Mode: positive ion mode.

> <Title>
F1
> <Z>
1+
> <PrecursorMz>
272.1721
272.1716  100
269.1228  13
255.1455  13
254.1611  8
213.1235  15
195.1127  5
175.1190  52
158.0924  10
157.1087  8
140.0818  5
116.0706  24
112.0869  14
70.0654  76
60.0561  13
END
C11H21N5O3, [M+H]+: Prolylarginine or an isomer (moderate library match). C(=N)(N)NCCCC(NC(=O)C1CCCN1)C(=O)O. RT = 216 s.
Peak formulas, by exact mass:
  272.1716: precursor
  255.1455: C11H19N4O3+ (loss of NH3)
  254.1611: C11H20N5O2+ (loss of H2O)
  213.1235: C10H17N2O3+ (loss of CH5N3)
  195.1127: C10H15N2O2+ (loss of CH7N3O)
  175.1190: C6H15N4O2+ (loss of C5H7NO)
  158.0924: C6H12N3O2+
  157.1087: C6H13N4O+
  140.0818: C6H10N3O+
  116.0706: C5H10NO2+
  112.0869: C5H10N3+
  70.0654: C4H8N+

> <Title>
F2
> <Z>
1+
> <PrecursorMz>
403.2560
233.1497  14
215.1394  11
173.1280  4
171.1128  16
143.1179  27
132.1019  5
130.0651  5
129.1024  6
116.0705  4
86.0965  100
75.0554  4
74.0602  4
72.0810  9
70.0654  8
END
Ion C18H35N4O6+, likely [M+H]+ of C18H34N4O6; structure open. Confidence 0.96. RT = 205 s.
Peak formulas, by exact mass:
  233.1497: C10H21N2O4+
  215.1394: C10H19N2O3+
  171.1128: C8H15N2O2+
  143.1179: C7H15N2O+
  132.1019: C6H14NO2+
  130.0651: C9H8N+
  129.1024: C6H13N2O+
  86.0965: C5H12N+
  74.0602: C3H8NO+
  72.0810: C4H10N+
  70.0654: C4H8N+

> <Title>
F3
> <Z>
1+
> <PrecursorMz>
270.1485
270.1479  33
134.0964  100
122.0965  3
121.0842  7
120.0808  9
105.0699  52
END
Ion C17H20NO2+, likely [M+H]+ of C17H19NO2; structure open. Confidence 0.97. RT = 235 s.
Possible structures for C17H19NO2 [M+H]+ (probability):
  4-[2-(3-phenylprop-2-enylamino)ethyl]benzene-1,2-diol, Oc1ccc(CCNCC=Cc2ccccc2)cc1O: 0.26
  3-phenyl-2-(2-phenylethylamino)propanoic acid, O=C(O)C(Cc1ccccc1)NCCc1ccccc1: 0.08
  2-phenyl-3-(2-phenylethylamino)propanoic acid, O=C(O)C(CNCCc1ccccc1)c1ccccc1: 0.07
  other: 0.59
Peak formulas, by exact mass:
  270.1479: precursor
  134.0964: C9H12N+
  120.0808: C8H10N+
  105.0699: C8H9+

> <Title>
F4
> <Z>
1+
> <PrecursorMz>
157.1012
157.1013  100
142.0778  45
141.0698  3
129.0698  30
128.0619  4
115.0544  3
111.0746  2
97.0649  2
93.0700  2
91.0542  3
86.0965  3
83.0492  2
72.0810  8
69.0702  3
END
Composition C12H13+; not identified further. Confidence 1.00. RT = 245 s.
Peak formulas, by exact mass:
  157.1013: precursor
  142.0778: C11H10+•
  141.0698: C11H9+ (loss of CH4)
  129.0698: C10H9+ (loss of C2H4)
  115.0544: C9H7+ (loss of C3H6)
  91.0542: C7H7+ (loss of C5H6)
  69.0702: C5H9+ (loss of C7H4)

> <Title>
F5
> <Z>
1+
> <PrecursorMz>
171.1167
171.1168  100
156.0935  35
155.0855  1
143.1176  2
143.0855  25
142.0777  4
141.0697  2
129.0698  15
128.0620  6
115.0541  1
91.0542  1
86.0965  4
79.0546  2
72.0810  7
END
Level 4: C13H15+. RT = 234 s.
Peak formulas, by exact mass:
  171.1168: precursor
  156.0935: C12H12+•
  155.0855: C12H11+ (loss of CH4)
  143.0855: C11H11+ (loss of C2H4)
  142.0777: C11H10+•
  141.0697: C11H9+ (loss of C2H6)
  129.0698: C10H9+ (loss of C3H6)
  128.0620: C10H8+•
  79.0546: C6H7+ (loss of C7H8)

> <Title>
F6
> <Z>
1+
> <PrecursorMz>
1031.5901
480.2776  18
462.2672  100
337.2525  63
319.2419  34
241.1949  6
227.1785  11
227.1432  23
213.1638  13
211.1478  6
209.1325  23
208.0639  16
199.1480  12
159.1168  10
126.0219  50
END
Composition C52H91N2O14S2+; not identified further. Class: Steroids and steroid derivatives. Confidence 1.00. RT = 243 s.
Possible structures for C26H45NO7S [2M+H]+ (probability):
  Taurocholic acid, CC(CCC(=O)NCCS(=O)(=O)O)C1CCC2C3C(O)CC4CC(O)CCC4(C)C3CC(O)C12C: 0.30
  other: 0.70
Peak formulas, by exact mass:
  480.2776: C26H42NO5S+
  462.2672: C26H40NO4S+
  241.1949: C18H25+
  227.1785: C17H23+
  227.1432: C16H19O+
  213.1638: C16H21+
  211.1478: C16H19+
  208.0639: C7H14NO4S+
  199.1480: C15H19+
  159.1168: C12H15+
  126.0219: C2H8NO3S+

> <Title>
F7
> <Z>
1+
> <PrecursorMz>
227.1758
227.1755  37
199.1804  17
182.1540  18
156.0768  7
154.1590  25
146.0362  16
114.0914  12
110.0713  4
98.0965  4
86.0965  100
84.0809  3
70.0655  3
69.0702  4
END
Composition C12H23N2O2+; not identified further. Class: Carboxylic acids and derivatives. Confidence 1.00. RT = 207 s.
Peak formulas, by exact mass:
  227.1755: precursor
  199.1804: C11H23N2O+ (loss of CO)
  182.1540: C11H20NO+ (loss of CH3NO)
  154.1590: C10H20N+ (loss of C2H3NO2)
  114.0914: C6H12NO+
  86.0965: C5H12N+

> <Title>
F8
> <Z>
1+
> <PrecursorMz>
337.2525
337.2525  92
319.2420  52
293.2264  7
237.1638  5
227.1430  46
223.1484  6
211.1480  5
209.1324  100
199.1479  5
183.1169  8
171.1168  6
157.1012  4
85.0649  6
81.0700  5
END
Ion formula probably C24H33O+. Confidence 0.84. RT = 244 s.
Peak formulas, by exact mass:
  337.2525: precursor
  319.2420: C24H31+ (loss of H2O)
  293.2264: C22H29+ (loss of C2H4O)
  237.1638: C18H21+
  227.1430: C16H19O+
  223.1484: C17H19+
  211.1480: C16H19+
  209.1324: C16H17+
  199.1479: C15H19+
  183.1169: C14H15+
  171.1168: C13H15+
  157.1012: C12H13+
  85.0649: C5H9O+
  81.0700: C6H9+

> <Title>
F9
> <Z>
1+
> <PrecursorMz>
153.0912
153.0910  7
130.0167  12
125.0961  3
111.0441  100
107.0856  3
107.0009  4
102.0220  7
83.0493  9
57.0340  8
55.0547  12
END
Composition C9H13O2+; not identified further. Confidence 1.00. RT = 200 s.
Peak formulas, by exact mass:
  153.0910: precursor
  111.0441: C6H7O2+ (loss of C3H6)
  83.0493: C5H7O+ (loss of C4H6O)
  57.0340: C3H5O+ (loss of C6H8O)
  55.0547: C4H7+ (loss of C5H6O2)

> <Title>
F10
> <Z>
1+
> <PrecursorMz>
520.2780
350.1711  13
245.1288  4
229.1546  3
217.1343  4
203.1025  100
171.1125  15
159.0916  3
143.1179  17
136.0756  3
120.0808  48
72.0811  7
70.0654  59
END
Ion C25H38N5O7+, likely [M+H]+ of C25H37N5O7; structure open. Confidence 1.00. RT = 205 s.
Possible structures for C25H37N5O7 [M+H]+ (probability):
  CC(N)C(=O)NC(C(=O)NC(Cc1ccccc1)C(=O)N1CCCC1C(=O)NC(CO)C(=O)O)C(C)C (in silico): 0.14
  other: 0.86
Peak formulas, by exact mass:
  350.1711: C17H24N3O5+
  245.1288: C14H17N2O2+
  203.1025: C8H15N2O4+
  171.1125: C8H15N2O2+
  143.1179: C7H15N2O+
  120.0808: C8H10N+
  72.0811: C4H10N+
  70.0654: C4H8N+

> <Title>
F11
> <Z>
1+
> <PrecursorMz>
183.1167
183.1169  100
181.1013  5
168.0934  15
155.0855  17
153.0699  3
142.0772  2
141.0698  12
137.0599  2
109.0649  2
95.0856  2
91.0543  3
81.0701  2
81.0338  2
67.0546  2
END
Composition C14H15+; not identified further. Confidence 0.99. RT = 244 s.
Peak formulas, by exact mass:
  183.1169: precursor
  168.0934: C13H12+•
  155.0855: C12H11+ (loss of C2H4)
  153.0699: C12H9+ (loss of C2H6)
  142.0772: C11H10+•
  141.0698: C11H9+ (loss of C3H6)
  95.0856: C7H11+ (loss of C7H4)
  91.0543: C7H7+ (loss of C7H8)
  81.0701: C6H9+
  67.0546: C5H7+

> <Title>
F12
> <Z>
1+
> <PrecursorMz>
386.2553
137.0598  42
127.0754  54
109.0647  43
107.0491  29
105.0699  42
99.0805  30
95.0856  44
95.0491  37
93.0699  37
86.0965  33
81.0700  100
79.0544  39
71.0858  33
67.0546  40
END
Composition C20H36NO6+; not identified further. Confidence 0.91. RT = 249 s.
Peak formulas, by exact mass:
  137.0598: C8H9O2+
  127.0754: C7H11O2+
  109.0647: C7H9O+
  107.0491: C7H7O+
  105.0699: C8H9+
  99.0805: C6H11O+
  95.0856: C7H11+
  95.0491: C6H7O+
  93.0699: C7H9+
  81.0700: C6H9+
  79.0544: C6H7+
  71.0858: C5H11+
  67.0546: C5H7+

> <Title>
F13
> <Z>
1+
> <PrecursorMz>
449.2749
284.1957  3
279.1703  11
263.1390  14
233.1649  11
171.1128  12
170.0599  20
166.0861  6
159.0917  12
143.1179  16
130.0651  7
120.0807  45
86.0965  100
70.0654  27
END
Ion C23H37N4O5+, likely [M+H]+ of C23H36N4O5; structure open. Class: Polypeptides. Confidence 0.96. RT = 234 s.
Peak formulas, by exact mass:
  279.1703: C15H23N2O3+
  263.1390: C14H19N2O3+
  233.1649: C14H21N2O+
  171.1128: C8H15N2O2+
  170.0599: C11H8NO+
  166.0861: C9H12NO2+
  159.0917: C10H11N2+
  143.1179: C7H15N2O+
  130.0651: C9H8N+
  120.0807: C8H10N+
  86.0965: C5H12N+
  70.0654: C4H8N+

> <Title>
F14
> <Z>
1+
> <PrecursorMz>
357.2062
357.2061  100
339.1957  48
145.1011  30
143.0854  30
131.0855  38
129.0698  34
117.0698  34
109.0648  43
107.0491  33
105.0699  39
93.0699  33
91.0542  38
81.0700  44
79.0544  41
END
Composition C22H29O4+; not identified further. Confidence 0.94. RT = 252 s.
Peak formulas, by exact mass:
  357.2061: precursor
  339.1957: C22H27O3+ (loss of H2O)
  145.1011: C11H13+
  143.0854: C11H11+
  131.0855: C10H11+
  129.0698: C10H9+
  117.0698: C9H9+
  109.0648: C7H9O+
  107.0491: C7H7O+
  105.0699: C8H9+
  93.0699: C7H9+
  91.0542: C7H7+
  81.0700: C6H9+
  79.0544: C6H7+

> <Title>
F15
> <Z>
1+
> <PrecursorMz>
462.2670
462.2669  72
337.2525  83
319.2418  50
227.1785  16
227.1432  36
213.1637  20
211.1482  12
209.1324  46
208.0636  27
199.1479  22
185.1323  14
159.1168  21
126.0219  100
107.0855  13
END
Ion formula probably C26H40NO4S+. Confidence 0.64. RT = 240 s.
Peak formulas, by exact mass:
  462.2669: precursor
  337.2525: C24H33O+
  319.2418: C24H31+
  227.1785: C17H23+
  227.1432: C16H19O+
  213.1637: C16H21+
  211.1482: C16H19+
  209.1324: C16H17+
  208.0636: C7H14NO4S+
  199.1479: C15H19+
  185.1323: C14H17+
  159.1168: C12H15+
  126.0219: C2H8NO3S+
  107.0855: C8H11+

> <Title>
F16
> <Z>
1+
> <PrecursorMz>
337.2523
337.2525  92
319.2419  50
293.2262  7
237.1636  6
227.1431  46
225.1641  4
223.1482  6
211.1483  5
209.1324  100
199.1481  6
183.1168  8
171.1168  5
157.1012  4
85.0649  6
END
Ion formula probably C24H33O+. Confidence 0.84. RT = 220 s.
Peak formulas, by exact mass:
  337.2525: precursor
  319.2419: C24H31+ (loss of H2O)
  293.2262: C22H29+ (loss of C2H4O)
  237.1636: C18H21+
  227.1431: C16H19O+
  223.1482: C17H19+
  211.1483: C16H19+
  209.1324: C16H17+
  199.1481: C15H19+
  183.1168: C14H15+
  171.1168: C13H15+
  157.1012: C12H13+
  85.0649: C5H9O+

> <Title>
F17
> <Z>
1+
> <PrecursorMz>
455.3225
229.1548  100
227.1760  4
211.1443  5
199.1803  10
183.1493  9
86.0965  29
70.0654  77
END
Composition C23H43N4O5+; not identified further. Confidence 1.00. RT = 232 s.
Peak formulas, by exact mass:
  229.1548: C11H21N2O3+
  227.1760: C12H23N2O2+
  211.1443: C11H19N2O2+
  199.1803: C11H23N2O+
  183.1493: C10H19N2O+
  86.0965: C5H12N+
  70.0654: C4H8N+

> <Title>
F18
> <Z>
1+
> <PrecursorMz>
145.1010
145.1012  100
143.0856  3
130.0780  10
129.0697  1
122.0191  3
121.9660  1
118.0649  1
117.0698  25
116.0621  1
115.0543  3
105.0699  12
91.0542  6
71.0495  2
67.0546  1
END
Composition C11H13+; not identified further. Confidence 1.00. RT = 237 s.
Peak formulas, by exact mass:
  145.1012: precursor
  130.0780: C10H10+•
  129.0697: C10H9+ (loss of CH4)
  117.0698: C9H9+ (loss of C2H4)
  115.0543: C9H7+ (loss of C2H6)
  105.0699: C8H9+ (loss of C3H4)
  91.0542: C7H7+ (loss of C4H6)
  67.0546: C5H7+ (loss of C6H6)

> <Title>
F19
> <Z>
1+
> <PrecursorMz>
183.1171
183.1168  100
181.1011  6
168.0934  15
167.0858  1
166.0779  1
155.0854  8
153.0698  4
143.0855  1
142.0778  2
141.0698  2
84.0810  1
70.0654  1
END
Composition C14H15+; not identified further. Confidence 1.00. RT = 221 s.
Peak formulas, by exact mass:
  183.1168: precursor
  168.0934: C13H12+•
  167.0858: C13H11+ (loss of CH4)
  155.0854: C12H11+ (loss of C2H4)
  153.0698: C12H9+ (loss of C2H6)
  143.0855: C11H11+ (loss of C3H4)
  142.0778: C11H10+•
  141.0698: C11H9+ (loss of C3H6)

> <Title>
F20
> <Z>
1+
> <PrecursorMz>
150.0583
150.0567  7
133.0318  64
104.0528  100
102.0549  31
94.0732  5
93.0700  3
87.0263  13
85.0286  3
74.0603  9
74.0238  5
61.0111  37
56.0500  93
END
[M+H]+, C5H11NO2S, CSCCC(N)C(=O)O, Methionine [level 2]. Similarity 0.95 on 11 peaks. RT = 247 s.
Peak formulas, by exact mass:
  150.0567: precursor
  133.0318: C5H9O2S+ (loss of NH3)
  104.0528: C4H10NS+ (loss of CH2O2)
  102.0549: C4H8NO2+ (loss of CH4S)
  87.0263: C4H7S+ (loss of CH5NO2)
  85.0286: C4H5O2+ (loss of CH7NS)
  74.0603: C3H8NO+ (loss of C2H4OS)
  74.0238: C2H4NO2+ (loss of C3H8S)
  61.0111: C2H5S+ (loss of C3H7NO2)
  56.0500: C3H6N+ (loss of C2H6O2S)

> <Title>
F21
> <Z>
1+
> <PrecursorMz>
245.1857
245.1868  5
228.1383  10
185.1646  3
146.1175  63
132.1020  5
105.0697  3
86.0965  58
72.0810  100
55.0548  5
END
Ion C12H25N2O3+, likely [M+H]+ of C12H24N2O3; structure open. Confidence 0.99. RT = 224 s.
Peak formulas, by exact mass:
  245.1868: precursor
  146.1175: C7H16NO2+ (loss of C5H9NO)
  132.1020: C6H14NO2+
  86.0965: C5H12N+
  72.0810: C4H10N+
  55.0548: C4H7+

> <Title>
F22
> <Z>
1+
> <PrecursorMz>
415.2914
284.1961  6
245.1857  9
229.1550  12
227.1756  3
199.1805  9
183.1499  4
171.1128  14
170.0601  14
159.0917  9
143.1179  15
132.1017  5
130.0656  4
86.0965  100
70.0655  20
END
Ion C20H39N4O5+, likely [M+H]+ of C20H38N4O5; structure open. Confidence 0.98. RT = 231 s.
Peak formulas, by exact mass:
  284.1961: C14H26N3O3+
  245.1857: C12H25N2O3+
  229.1550: C11H21N2O3+
  199.1805: C11H23N2O+
  171.1128: C8H15N2O2+
  170.0601: C11H8NO+
  159.0917: C10H11N2+
  143.1179: C7H15N2O+
  132.1017: C6H14NO2+
  130.0656: C9H8N+
  86.0965: C5H12N+
  70.0655: C4H8N+

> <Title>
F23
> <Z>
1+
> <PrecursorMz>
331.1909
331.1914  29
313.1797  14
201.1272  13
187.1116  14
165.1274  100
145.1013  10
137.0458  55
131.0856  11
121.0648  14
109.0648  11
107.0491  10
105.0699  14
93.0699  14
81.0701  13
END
Composition C20H27O4+; not identified further. Confidence 0.94. RT = 233 s.
Peak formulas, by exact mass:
  331.1914: precursor
  313.1797: C20H25O3+ (loss of H2O)
  201.1272: C14H17O+
  187.1116: C13H15O+
  165.1274: C11H17O+
  145.1013: C11H13+
  131.0856: C10H11+
  121.0648: C8H9O+
  109.0648: C7H9O+
  107.0491: C7H7O+
  105.0699: C8H9+
  93.0699: C7H9+
  81.0701: C6H9+

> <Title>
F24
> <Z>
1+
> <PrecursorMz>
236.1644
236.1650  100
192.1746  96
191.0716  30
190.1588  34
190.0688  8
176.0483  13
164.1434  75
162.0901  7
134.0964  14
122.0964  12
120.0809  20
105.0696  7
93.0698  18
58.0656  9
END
Composition C14H22NO2+; not identified further. Confidence 0.95. RT = 243 s.
Peak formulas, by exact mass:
  236.1650: precursor
  192.1746: C13H22N+ (loss of CO2)
  190.1588: C13H20N+ (loss of CH2O2)
  164.1434: C11H18N+ (loss of C3H4O2)
  134.0964: C9H12N+
  122.0964: C8H12N+
  120.0809: C8H10N+
  105.0696: C8H9+
  93.0698: C7H9+
  58.0656: C3H8N+

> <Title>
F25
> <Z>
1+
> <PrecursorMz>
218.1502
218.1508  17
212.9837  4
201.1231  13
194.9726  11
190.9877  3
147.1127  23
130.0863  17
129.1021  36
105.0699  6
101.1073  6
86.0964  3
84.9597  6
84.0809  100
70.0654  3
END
Composition C9H20N3O3+; not identified further. Class: Carboxylic acids and derivatives. Confidence 1.00. RT = 196 s.
Peak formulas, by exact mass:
  218.1508: precursor
  201.1231: C9H17N2O3+ (loss of NH3)
  147.1127: C6H15N2O2+ (loss of C3H5NO)
  130.0863: C6H12NO2+ (loss of C3H8N2O)
  129.1021: C6H13N2O+ (loss of C3H7NO2)
  105.0699: C8H9+
  101.1073: C5H13N2+
  84.0809: C5H10N+

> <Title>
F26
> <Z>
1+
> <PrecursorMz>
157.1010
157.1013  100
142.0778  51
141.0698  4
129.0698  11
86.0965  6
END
The ion is best explained as C12H13+. RT = 222 s.
Peak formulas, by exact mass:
  157.1013: precursor
  142.0778: C11H10+•
  141.0698: C11H9+ (loss of CH4)
  129.0698: C10H9+ (loss of C2H4)

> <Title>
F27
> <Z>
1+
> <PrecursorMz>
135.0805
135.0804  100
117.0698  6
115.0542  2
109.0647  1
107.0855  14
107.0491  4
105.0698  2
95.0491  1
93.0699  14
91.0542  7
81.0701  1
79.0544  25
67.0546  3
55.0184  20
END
Composition C9H11O+; not identified further. Confidence 0.99. RT = 249 s.
Peak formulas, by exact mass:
  135.0804: precursor
  117.0698: C9H9+ (loss of H2O)
  107.0855: C8H11+ (loss of CO)
  107.0491: C7H7O+ (loss of C2H4)
  105.0698: C8H9+ (loss of CH2O)
  95.0491: C6H7O+ (loss of C3H4)
  93.0699: C7H9+ (loss of C2H2O)
  91.0542: C7H7+ (loss of C2H4O)
  81.0701: C6H9+ (loss of C3H2O)
  79.0544: C6H7+ (loss of C3H4O)
  67.0546: C5H7+ (loss of C4H4O)
  55.0184: C3H3O+ (loss of C6H8)

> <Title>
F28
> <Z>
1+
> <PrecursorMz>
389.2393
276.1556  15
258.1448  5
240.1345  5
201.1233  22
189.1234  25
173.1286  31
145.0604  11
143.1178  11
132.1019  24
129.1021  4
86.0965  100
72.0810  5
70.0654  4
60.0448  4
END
Ion C17H33N4O6+, likely [M+H]+ of C17H32N4O6; structure open. Class: Polypeptides. Confidence 0.96. RT = 204 s.
Peak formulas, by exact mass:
  276.1556: C11H22N3O5+
  258.1448: C11H20N3O4+
  240.1345: C11H18N3O3+
  201.1233: C9H17N2O3+
  189.1234: C8H17N2O3+
  173.1286: C8H17N2O2+
  145.0604: C5H9N2O3+
  143.1178: C7H15N2O+
  132.1019: C6H14NO2+
  129.1021: C6H13N2O+
  86.0965: C5H12N+
  72.0810: C4H10N+
  70.0654: C4H8N+
  60.0448: C2H6NO+

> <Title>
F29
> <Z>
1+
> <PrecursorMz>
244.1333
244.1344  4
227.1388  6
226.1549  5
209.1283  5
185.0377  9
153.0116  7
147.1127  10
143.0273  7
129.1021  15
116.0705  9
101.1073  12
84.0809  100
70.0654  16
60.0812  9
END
Composition C15H18NO2+; not identified further. Confidence 0.95. RT = 212 s.
Peak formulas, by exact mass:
  244.1344: precursor
  116.0705: C5H10NO2+
  84.0809: C5H10N+
  70.0654: C4H8N+
  60.0812: C3H10N+

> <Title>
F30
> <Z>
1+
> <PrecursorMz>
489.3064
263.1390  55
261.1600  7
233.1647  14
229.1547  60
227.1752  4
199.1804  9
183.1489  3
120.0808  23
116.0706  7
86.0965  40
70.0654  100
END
Composition C26H41N4O5+; not identified further. Confidence 0.97. RT = 235 s.
Peak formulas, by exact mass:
  263.1390: C14H19N2O3+
  261.1600: C15H21N2O2+
  233.1647: C14H21N2O+
  229.1547: C11H21N2O3+
  199.1804: C11H23N2O+
  120.0808: C8H10N+
  116.0706: C5H10NO2+
  86.0965: C5H12N+
  70.0654: C4H8N+

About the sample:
Source given for the study: environmental samples
Instrument: Q Exactive
Preparation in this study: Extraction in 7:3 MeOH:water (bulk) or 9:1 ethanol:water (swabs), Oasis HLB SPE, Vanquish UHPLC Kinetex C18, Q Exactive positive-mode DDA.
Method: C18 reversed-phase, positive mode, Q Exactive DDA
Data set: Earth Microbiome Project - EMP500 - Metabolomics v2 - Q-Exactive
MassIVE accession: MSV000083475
